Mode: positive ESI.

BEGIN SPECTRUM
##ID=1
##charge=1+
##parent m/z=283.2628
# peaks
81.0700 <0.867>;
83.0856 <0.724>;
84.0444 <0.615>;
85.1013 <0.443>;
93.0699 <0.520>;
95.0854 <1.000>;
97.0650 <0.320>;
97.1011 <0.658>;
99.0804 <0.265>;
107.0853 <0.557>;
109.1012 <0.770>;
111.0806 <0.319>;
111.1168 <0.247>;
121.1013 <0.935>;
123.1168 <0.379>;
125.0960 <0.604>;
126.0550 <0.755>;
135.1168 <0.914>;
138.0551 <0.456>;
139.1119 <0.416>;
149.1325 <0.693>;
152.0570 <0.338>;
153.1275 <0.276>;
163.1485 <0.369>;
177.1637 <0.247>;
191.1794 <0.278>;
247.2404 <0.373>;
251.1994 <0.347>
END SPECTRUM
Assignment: Composition C18H35O2+; not identified further. Elutes at 30 s.
Annotated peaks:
153.1275 C10H17O+ (C8H18O lost)
149.1325 C11H17+ (C7H18O2 lost)
139.1119 C9H15O+ (C9H20O lost)
135.1168 C10H15+ (C8H20O2 lost)
125.0960 C8H13O+ (C10H22O lost)
123.1168 C9H15+ (C9H20O2 lost)
121.1013 C9H13+ (C9H22O2 lost)
111.1168 C8H15+ (C10H20O2 lost)
111.0806 C7H11O+ (C11H24O lost)
109.1012 C8H13+ (C10H22O2 lost)
107.0853 C8H11+ (C10H24O2 lost)
99.0804 C6H11O+ (C12H24O lost)
97.1011 C7H13+ (C11H22O2 lost)
97.0650 C6H9O+ (C12H26O lost)
95.0854 C7H11+ (C11H24O2 lost)
93.0699 C7H9+ (C11H26O2 lost)
85.1013 C6H13+ (C12H22O2 lost)
83.0856 C6H11+
81.0700 C6H9+

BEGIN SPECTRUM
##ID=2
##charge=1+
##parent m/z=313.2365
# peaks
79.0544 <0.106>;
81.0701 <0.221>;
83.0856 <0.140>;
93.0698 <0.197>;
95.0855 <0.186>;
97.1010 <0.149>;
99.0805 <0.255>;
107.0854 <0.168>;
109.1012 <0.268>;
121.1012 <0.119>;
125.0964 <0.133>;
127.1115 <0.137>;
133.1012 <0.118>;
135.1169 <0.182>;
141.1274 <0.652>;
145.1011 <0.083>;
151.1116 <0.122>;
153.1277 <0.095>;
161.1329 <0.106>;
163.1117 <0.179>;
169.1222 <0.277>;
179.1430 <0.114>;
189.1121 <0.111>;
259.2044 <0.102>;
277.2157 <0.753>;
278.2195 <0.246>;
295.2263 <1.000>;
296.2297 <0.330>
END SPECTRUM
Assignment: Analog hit: FA 18:2;O | [M+H]+ | delta +15.9949 | +O. Likely C18H32O4, observed as [M+H]+. Treat the relationship as a lead only. Elutes at 32 s.
Annotated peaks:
295.2263 C18H31O3+ (H2O lost)
277.2157 C18H29O2+ (2 H2O lost)
259.2044 C18H27O+ (3 H2O lost)
179.1430 C12H19O+ (C6H14O3 lost)
169.1222 C10H17O2+ (C8H16O2 lost)
163.1117 C11H15O+ (C7H18O3 lost)
161.1329 C12H17+ (C6H16O4 lost)
153.1277 C10H17O+ (C8H16O3 lost)
151.1116 C10H15O+ (C8H18O3 lost)
145.1011 C11H13+ (C7H20O4 lost)
135.1169 C10H15+ (C8H18O4 lost)
133.1012 C10H13+ (C8H20O4 lost)
127.1115 C8H15O+ (C10H18O3 lost)
125.0964 C8H13O+ (C10H20O3 lost)
121.1012 C9H13+ (C9H20O4 lost)
109.1012 C8H13+
107.0854 C8H11+
99.0805 C6H11O+
97.1010 C7H13+
95.0855 C7H11+
93.0698 C7H9+
83.0856 C6H11+
81.0701 C6H9+
79.0544 C6H7+

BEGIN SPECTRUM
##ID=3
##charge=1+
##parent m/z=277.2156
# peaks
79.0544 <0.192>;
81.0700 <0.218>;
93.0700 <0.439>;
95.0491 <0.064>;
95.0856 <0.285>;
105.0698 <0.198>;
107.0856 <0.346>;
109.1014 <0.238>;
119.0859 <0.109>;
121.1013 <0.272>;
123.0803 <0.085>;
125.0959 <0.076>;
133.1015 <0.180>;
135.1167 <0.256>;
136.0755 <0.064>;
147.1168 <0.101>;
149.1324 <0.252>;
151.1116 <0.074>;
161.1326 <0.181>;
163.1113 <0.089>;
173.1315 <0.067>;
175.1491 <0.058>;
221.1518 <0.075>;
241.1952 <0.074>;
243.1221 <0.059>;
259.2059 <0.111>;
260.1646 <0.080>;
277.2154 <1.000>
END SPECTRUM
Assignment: Composition C18H29O2+; not identified further. Possibly an in-source product of scan 2. Elutes at 32 s.
Annotated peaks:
277.2154 C18H29O2+ precursor
259.2059 C18H27O+ (H2O lost)
241.1952 C18H25+ (2 H2O lost)
175.1491 C13H19+ (C5H10O2 lost)
173.1315 C13H17+ (C5H12O2 lost)
163.1113 C11H15O+ (C7H14O lost)
161.1326 C12H17+ (C6H12O2 lost)
151.1116 C10H15O+ (C8H14O lost)
149.1324 C11H17+ (C7H12O2 lost)
147.1168 C11H15+ (C7H14O2 lost)
135.1167 C10H15+ (C8H14O2 lost)
133.1015 C10H13+ (C8H16O2 lost)
125.0959 C8H13O+ (C10H16O lost)
123.0803 C8H11O+ (C10H18O lost)
121.1013 C9H13+ (C9H16O2 lost)
119.0859 C9H11+ (C9H18O2 lost)
109.1014 C8H13+ (C10H16O2 lost)
107.0856 C8H11+ (C10H18O2 lost)
105.0698 C8H9+ (C10H20O2 lost)
95.0856 C7H11+ (C11H18O2 lost)
95.0491 C6H7O+ (C12H22O lost)
93.0700 C7H9+ (C11H20O2 lost)
81.0700 C6H9+ (C12H20O2 lost)
79.0544 C6H7+ (C12H22O2 lost)

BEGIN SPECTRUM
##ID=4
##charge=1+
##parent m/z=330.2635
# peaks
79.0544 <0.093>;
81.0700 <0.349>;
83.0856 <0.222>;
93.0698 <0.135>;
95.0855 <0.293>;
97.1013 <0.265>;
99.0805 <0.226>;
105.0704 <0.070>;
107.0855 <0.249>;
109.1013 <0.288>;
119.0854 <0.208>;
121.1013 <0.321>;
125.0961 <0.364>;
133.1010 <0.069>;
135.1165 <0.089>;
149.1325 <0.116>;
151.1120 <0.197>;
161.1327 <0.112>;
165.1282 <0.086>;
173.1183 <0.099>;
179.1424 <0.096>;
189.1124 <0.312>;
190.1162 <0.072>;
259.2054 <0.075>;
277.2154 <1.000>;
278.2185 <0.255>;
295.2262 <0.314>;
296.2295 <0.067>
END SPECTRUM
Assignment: C18H36NO4+; most likely C18H32O4 as [M+NH4]+. No structure assigned. Elutes at 40 s.
Annotated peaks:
295.2262 C18H31O3+ (H2O + NH3 lost)
277.2154 C18H29O2+ (2 H2O + NH3 lost)
259.2054 C18H27O+ (H9NO3 lost)
189.1124 C9H17O4+ (C9H19N lost)
179.1424 C12H19O+ (C6H17NO3 lost)
165.1282 C11H17O+ (C7H19NO3 lost)
161.1327 C12H17+ (C6H19NO4 lost)
151.1120 C10H15O+ (C8H21NO3 lost)
149.1325 C11H17+ (C7H19NO4 lost)
135.1165 C10H15+ (C8H21NO4 lost)
133.1010 C10H13+ (C8H23NO4 lost)
125.0961 C8H13O+
121.1013 C9H13+
119.0854 C9H11+
109.1013 C8H13+
107.0855 C8H11+
105.0704 C8H9+
99.0805 C6H11O+
97.1013 C7H13+
95.0855 C7H11+
93.0698 C7H9+
83.0856 C6H11+
81.0700 C6H9+
79.0544 C6H7+

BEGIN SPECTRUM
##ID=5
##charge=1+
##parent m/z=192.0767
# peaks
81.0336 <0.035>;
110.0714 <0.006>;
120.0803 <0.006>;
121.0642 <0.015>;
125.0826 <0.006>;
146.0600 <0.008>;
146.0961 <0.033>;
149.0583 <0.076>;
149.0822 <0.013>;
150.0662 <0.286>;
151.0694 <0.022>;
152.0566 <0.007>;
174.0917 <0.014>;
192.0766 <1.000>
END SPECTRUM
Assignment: C9H10N3O2+; most likely C9H9N3O2 as [M+H]+. No structure assigned. Elutes at 40 s.
Annotated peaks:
192.0766 C9H10N3O2+ precursor
150.0662 C7H8N3O+ (C2H2O lost)
149.0583 C7H7N3O+•
121.0642 C8H9O+ (CHN3O lost)
81.0336 C5H5O+ (C4H5N3O lost)
Ranked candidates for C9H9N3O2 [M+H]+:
14% CC(=O)Cc1cnc2cc[nH]c(=O)n12 (in silico)
3% N-(2-oxo-1,3-dihydrobenzimidazol-5-yl)acetamide, CC(=O)Nc1ccc2[nH]c(=O)[nH]c2c1
83% not listed

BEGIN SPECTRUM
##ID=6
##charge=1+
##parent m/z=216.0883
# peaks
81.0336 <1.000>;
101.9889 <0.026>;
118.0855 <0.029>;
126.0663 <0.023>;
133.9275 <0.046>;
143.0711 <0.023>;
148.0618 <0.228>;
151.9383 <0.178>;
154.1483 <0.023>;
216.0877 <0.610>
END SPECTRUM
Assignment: Composition C10H10N5O+; not identified further. Elutes at 52 s.
Annotated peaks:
216.0877 C10H10N5O+ precursor
148.0618 C6H6N5+ (C4H4O lost)
81.0336 C5H5O+ (C5H5N5 lost)

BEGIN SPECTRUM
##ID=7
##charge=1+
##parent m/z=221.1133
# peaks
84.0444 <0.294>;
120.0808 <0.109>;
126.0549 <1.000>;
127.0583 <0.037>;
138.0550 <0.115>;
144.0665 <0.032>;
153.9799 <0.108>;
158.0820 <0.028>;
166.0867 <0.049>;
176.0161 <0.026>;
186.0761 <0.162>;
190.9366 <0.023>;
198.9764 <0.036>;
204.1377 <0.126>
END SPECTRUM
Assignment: Composition C8H17N2O5+; not identified further. Elutes at 57 s.
Annotated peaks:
186.0761 C8H12NO4+ (H2O + NH3 lost)
138.0550 C7H8NO2+ (CH9NO3 lost)
126.0549 C6H8NO2+ (C2H9NO3 lost)
84.0444 C4H6NO+ (C4H11NO4 lost)
Ranked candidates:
22% 2-acetamido-2-deoxy-beta-d-glucosylamine, CC(=O)NC1C(N)OC(CO)C(O)C1O as [M+H]+
12% CC(=O)NC1C2OCC(O2)C(O)C1O as [M+NH4]+
4% CC(=O)NC1C(O)OC2COC1C2O as [M+NH4]+
4% 2-Acetamidoglucal, CC(=O)NC1=COC(CO)C(O)C1O as [M+NH4]+
58% not listed

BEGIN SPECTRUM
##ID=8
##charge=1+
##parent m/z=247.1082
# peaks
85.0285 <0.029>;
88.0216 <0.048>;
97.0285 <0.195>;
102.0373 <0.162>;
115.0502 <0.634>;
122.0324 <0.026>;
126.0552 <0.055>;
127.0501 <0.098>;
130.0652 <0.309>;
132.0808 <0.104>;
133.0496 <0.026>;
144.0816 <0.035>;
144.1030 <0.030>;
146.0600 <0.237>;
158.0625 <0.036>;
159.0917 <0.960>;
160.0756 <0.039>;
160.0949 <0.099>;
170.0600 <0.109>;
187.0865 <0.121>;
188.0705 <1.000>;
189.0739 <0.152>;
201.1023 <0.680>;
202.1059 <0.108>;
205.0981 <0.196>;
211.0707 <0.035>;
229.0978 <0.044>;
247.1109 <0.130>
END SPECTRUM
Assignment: Tentative: N-Acetyltryptophan (C13H14N2O3, [M+H]+), OC(=O)C(Cc1c[nH]c2ccccc12)NC(C)=O, or a close isomer. Elutes at 59 s.
Annotated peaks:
229.0978 C13H13N2O2+ (H2O lost)
205.0981 C11H13N2O2+ (C2H2O lost)
201.1023 C12H13N2O+ (CH2O2 lost)
188.0705 C11H10NO2+ (C2H5NO lost)
187.0865 C11H11N2O+ (C2H4O2 lost)
170.0600 C11H8NO+ (C2H7NO2 lost)
160.0756 C10H10NO+ (C3H5NO2 lost)
159.0917 C10H11N2+ (C3H4O3 lost)
146.0600 C9H8NO+ (C4H7NO2 lost)
144.0816 C10H10N+ (C3H5NO3 lost)
132.0808 C9H10N+ (C4H5NO3 lost)
130.0652 C9H8N+ (C4H7NO3 lost)

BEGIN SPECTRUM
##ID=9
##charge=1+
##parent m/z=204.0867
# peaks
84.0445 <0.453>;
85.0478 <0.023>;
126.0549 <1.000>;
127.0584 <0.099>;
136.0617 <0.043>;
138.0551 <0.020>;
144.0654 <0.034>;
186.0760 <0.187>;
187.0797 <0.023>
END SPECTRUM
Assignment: Composition C8H14NO5+; not identified further. Elutes at 60 s.
Annotated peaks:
186.0760 C8H12NO4+ (H2O lost)
126.0549 C6H8NO2+ (C2H6O3 lost)
84.0445 C4H6NO+ (C4H8O4 lost)

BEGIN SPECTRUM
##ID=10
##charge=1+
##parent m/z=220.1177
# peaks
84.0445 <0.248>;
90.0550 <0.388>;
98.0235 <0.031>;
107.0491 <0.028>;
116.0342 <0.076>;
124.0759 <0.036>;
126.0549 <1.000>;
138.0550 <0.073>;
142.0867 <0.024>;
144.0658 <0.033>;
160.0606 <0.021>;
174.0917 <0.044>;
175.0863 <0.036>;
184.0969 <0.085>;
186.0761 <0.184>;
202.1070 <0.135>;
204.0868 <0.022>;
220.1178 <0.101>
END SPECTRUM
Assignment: C9H18NO5+; most likely C9H17NO5 as [M+H]+. No structure assigned. Elutes at 64 s.
Annotated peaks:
220.1178 C9H18NO5+ precursor
202.1070 C9H16NO4+ (H2O lost)
186.0761 C8H12NO4+ (CH6O lost)
184.0969 C9H14NO3+ (2 H2O lost)
138.0550 C7H8NO2+ (C2H10O3 lost)
126.0549 C6H8NO2+ (C3H10O3 lost)
116.0342 C4H6NO3+ (C5H12O2 lost)
90.0550 C3H8NO2+ (C6H10O3 lost)
84.0445 C4H6NO+ (C5H12O4 lost)
Ranked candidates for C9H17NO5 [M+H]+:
30% pantothenic acid, CC(C)(CO)C(O)C(=O)NCCC(=O)O
4% N-(6-ethyl-2,4,5-trihydroxyoxan-3-yl)acetamide, CCC1OC(O)C(NC(C)=O)C(O)C1O
66% not listed

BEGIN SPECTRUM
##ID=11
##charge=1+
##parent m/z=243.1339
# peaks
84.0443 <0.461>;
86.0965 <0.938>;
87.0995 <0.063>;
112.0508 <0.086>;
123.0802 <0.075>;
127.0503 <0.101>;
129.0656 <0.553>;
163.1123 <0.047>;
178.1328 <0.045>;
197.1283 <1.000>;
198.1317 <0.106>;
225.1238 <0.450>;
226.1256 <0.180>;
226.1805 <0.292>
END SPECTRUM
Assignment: C11H19N2O4+; most likely C11H18N2O4 as [M+H]+. No structure assigned. Elutes at 67 s.
Annotated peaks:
225.1238 C11H17N2O3+ (H2O lost)
197.1283 C10H17N2O2+ (CH2O2 lost)
129.0656 C5H9N2O2+ (C6H10O2 lost)
127.0503 C5H7N2O2+ (C6H12O2 lost)
123.0802 C8H11O+ (C3H8N2O3 lost)
86.0965 C5H12N+ (C6H7NO4 lost)
84.0443 C4H6NO+ (C7H13NO3 lost)
Ranked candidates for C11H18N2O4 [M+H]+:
7% 3-(5-butan-2-yl-3,6-dioxopiperazin-2-yl)propanoic acid, CCC(C)C1NC(=O)C(CCC(=O)O)NC1=O
6% PyroglutamylIsoleucine, CCC(C)C(NC(=O)C1CCC(=O)N1)C(=O)O
5% Pyroglutamylleucine, CC(C)CC(NC(=O)C1CCC(=O)N1)C(=O)O
82% not listed

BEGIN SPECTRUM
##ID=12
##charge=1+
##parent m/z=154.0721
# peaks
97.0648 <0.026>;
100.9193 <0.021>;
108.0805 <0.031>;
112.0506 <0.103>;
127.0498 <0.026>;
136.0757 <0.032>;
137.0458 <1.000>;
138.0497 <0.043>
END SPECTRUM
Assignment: C5H8N5O+; most likely C5H7N5O as [M+H]+. No structure assigned. Elutes at 106 s.
Annotated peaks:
137.0458 C5H5N4O+ (NH3 lost)
112.0506 C4H6N3O+ (CH2N2 lost)
Ranked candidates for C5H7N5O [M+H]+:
50% Hydracarbazine, NNc1ccc(C(N)=O)nn1
3% 6-amino-1,2,3,5-tetrahydropyrazolo[3,4-d]pyrimidin-4-one, Nc1nc2c(c(=O)[nH]1)CNN2
47% not listed

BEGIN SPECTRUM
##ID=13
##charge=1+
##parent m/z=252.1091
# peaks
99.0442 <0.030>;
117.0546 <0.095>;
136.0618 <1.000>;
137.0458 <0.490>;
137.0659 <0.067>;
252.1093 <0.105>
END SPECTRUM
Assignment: Composition C10H14N5O3+; not identified further. Elutes at 115 s.
Annotated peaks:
252.1093 C10H14N5O3+ precursor
137.0458 C5H5N4O+ (C5H9NO2 lost)
136.0618 C5H6N5+ (C5H8O3 lost)
117.0546 C5H9O3+ (C5H5N5 lost)

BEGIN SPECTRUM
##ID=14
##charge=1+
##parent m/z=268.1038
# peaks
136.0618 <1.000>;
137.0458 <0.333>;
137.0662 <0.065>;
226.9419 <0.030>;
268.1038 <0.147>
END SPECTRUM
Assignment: Adenosine, Nc1ncnc2c1ncn2C1OC(CO)C(O)C1O; C10H13N5O4, [M+H]+. No standard was run. Likely class: Purine nucleosides. Elutes at 119 s.
Annotated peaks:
268.1038 C10H14N5O4+ precursor
137.0458 C5H5N4O+ (C5H9NO3 lost)
136.0618 C5H6N5+ protonated adenine
Ranked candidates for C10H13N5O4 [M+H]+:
92% Adenosine, Nc1ncnc2c1ncn2C1OC(CO)C(O)C1O
8% not listed

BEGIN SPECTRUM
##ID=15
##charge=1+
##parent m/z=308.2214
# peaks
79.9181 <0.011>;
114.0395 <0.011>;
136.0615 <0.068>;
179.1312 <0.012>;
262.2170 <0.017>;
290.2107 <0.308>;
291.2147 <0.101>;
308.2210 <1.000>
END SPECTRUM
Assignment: C18H30NO3+; most likely C18H29NO3 as [M+H]+. No structure assigned. Elutes at 148 s.
Annotated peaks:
308.2210 C18H30NO3+ precursor
290.2107 C18H28NO2+ (H2O lost)
262.2170 C17H28NO+ (CH2O2 lost)
Ranked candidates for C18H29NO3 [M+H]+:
6% 1-hydroxy-12-(5-hydroxy-6-methylpyridin-2-yl)dodecan-6-one, Cc1nc(CCCCCCC(=O)CCCCCO)ccc1O
4% 12-(4-hydroxyanilino)dodecanoic acid, O=C(O)CCCCCCCCCCCNc1ccc(O)cc1
3% O=C(O)CC1(CN2CC3(CCCCC3)CC2=O)CCCCC1
87% not listed

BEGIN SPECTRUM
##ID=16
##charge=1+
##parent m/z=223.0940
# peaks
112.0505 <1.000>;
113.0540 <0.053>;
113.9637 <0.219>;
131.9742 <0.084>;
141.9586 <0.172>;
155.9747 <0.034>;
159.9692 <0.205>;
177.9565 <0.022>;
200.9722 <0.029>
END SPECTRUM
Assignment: Composition C8H11N6O2+; not identified further. Likely class: Diazines. Elutes at 201 s.
Annotated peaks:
112.0505 C4H6N3O+ (C4H5N3O lost)

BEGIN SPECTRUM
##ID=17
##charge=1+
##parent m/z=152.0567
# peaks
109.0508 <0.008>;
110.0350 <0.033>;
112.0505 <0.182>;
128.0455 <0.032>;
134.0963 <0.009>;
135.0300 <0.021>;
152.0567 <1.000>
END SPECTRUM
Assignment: Composition C5H6N5O+; not identified further. Elutes at 203 s.
Annotated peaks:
152.0567 C5H6N5O+ precursor
135.0300 C5H3N4O+ (NH3 lost)
112.0505 C4H6N3O+ (CN2 lost)
110.0350 C4H4N3O+ (CH2N2 lost)
109.0508 C4H5N4+ (HNCO lost)

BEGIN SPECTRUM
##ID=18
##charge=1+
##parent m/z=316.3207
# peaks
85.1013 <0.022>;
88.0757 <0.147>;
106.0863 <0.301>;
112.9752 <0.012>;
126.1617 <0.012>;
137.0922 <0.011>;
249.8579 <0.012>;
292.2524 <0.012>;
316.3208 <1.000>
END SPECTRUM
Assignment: Composition C19H42NO2+; not identified further. Elutes at 203 s.
Annotated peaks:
316.3208 C19H42NO2+ precursor
85.1013 C6H13+

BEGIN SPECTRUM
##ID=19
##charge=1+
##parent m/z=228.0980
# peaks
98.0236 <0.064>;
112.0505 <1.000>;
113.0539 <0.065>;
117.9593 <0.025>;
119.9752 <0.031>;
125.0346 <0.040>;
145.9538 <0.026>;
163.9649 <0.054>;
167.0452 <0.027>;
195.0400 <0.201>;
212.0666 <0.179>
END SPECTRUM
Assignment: C9H14N3O4+; most likely C9H13N3O4 as [M+H]+. No structure assigned. Elutes at 205 s.
Annotated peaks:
212.0666 C8H10N3O4+ (CH4 lost)
125.0346 C5H5N2O2+ (C4H9NO2 lost)
112.0505 C4H6N3O+ (C5H8O3 lost)
98.0236 C4H4NO2+ (C5H10N2O2 lost)
Ranked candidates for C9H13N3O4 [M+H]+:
49% Deoxycytidine, N=c1ccn(C2CC(O)C(CO)O2)c(O)n1
6% CC1OC(n2ccc(N)nc2=O)C(O)C1O
4% Pentopyranine-C, N=c1ccn(C2OCC(O)CC2O)c(O)n1
41% not listed

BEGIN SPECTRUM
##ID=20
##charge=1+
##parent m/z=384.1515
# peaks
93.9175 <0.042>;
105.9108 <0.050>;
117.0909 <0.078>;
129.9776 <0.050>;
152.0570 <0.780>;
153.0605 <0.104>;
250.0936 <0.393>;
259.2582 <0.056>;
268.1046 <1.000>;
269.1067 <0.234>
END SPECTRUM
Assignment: C15H22N5O7+; most likely C15H21N5O7 as [M+H]+. No structure assigned. Elutes at 205 s.
Annotated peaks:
268.1046 C10H14N5O4+ (C5H8O3 lost)
250.0936 C10H12N5O3+ (C5H10O4 lost)
152.0570 C5H6N5O+
129.9776 C3NO5+
117.0909 C6H13O2+

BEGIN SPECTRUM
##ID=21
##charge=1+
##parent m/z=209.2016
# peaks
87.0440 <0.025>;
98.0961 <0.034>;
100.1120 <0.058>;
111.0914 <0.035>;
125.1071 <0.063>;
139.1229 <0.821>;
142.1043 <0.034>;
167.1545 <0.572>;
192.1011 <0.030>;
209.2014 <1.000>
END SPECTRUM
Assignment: Composition C13H25N2+; not identified further. Elutes at 210 s.
Annotated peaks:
209.2014 C13H25N2+ precursor
167.1545 C10H19N2+ (C3H6 lost)
139.1229 C8H15N2+ (C5H10 lost)
125.1071 C7H13N2+ (C6H12 lost)
111.0914 C6H11N2+ (C7H14 lost)
100.1120 C6H14N+ (C7H11N lost)
98.0961 C6H12N+ (C7H13N lost)

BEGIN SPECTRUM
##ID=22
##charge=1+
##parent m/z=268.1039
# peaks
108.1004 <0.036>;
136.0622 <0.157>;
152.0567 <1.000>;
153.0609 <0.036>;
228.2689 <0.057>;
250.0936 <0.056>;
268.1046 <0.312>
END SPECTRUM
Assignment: C10H14N5O4+; most likely C10H13N5O4 as [M+H]+. No structure assigned. Elutes at 211 s.
Annotated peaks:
268.1046 C10H14N5O4+ precursor
250.0936 C10H12N5O3+ (H2O lost)
152.0567 C5H6N5O+ (C5H8O3 lost)
136.0622 C5H6N5+ (C5H8O4 lost)
Ranked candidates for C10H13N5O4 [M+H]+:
14% 2'-Deoxyguanosine, N=c1nc(O)c2ncn(C3CC(O)C(CO)O3)c2[nH]1
86% not listed

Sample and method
Organism or sample type: Homo sapiens
Instrument: Q Exactive
Sample: material: sputum; clinical group: cystic fibrosis; method: HILIC positive DDA Q Exactive; aspergillus reads: absent; extract: methanol, then water/methanol 4:1; treatment: tobramycin
Data set: HILIC LC-MS/MS of sputum from CF patients treated with tobramycin
Tags: Cystic fibrosis, HILIC, Sputum
